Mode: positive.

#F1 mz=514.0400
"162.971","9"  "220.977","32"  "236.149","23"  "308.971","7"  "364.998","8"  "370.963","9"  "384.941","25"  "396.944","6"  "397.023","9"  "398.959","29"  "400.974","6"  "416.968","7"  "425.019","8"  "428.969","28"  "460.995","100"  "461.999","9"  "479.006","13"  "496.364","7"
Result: No confident match or formula. Retention 196 s.

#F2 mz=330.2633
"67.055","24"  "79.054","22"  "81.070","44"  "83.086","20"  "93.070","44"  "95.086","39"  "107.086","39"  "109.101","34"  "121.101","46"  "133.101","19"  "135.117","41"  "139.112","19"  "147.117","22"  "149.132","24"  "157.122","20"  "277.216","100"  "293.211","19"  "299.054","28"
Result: Likely formula C18H32O4 ([M+NH4]+, ion C18H36NO4+). Confidence 0.91. Retention 196 s.
Assigned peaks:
m/z 277.216 C18H29O2+ (2 H2O + NH3 lost)
m/z 157.122 C9H17O2+ (C9H19NO2 lost)
m/z 149.132 C11H17+ (C7H19NO4 lost)
m/z 147.117 C11H15+ (C7H21NO4 lost)
m/z 139.112 C9H15O+ (C9H21NO3 lost)
m/z 135.117 C10H15+ (C8H21NO4 lost)
m/z 133.101 C10H13+ (C8H23NO4 lost)
m/z 121.101 C9H13+
m/z 109.101 C8H13+
m/z 107.086 C8H11+
m/z 95.086 C7H11+
m/z 93.070 C7H9+
m/z 83.086 C6H11+
m/z 81.070 C6H9+
m/z 79.054 C6H7+
m/z 67.055 C5H7+

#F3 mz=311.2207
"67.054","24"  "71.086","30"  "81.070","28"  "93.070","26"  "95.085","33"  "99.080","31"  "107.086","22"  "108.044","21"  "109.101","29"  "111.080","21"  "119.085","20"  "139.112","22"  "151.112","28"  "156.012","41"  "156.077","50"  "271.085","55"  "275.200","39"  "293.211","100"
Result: Composition C18H31O4+; not identified further. Confidence 1.00. Retention 197 s.
Assigned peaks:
m/z 293.211 C18H29O3+ (H2O lost)
m/z 275.200 C18H27O2+ (2 H2O lost)
m/z 151.112 C10H15O+ (C8H16O3 lost)
m/z 139.112 C9H15O+ (C9H16O3 lost)
m/z 119.085 C9H11+ (C9H20O4 lost)
m/z 111.080 C7H11O+
m/z 109.101 C8H13+
m/z 107.086 C8H11+
m/z 99.080 C6H11O+
m/z 95.085 C7H11+
m/z 93.070 C7H9+
m/z 81.070 C6H9+
m/z 71.086 C5H11+
m/z 67.054 C5H7+

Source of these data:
Source given for the study: environmental samples
Acquired on: Q Exactive
Preparation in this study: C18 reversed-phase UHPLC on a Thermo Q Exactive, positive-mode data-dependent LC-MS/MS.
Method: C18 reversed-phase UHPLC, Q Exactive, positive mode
Project: EMP 500 Metabolomics
Tags: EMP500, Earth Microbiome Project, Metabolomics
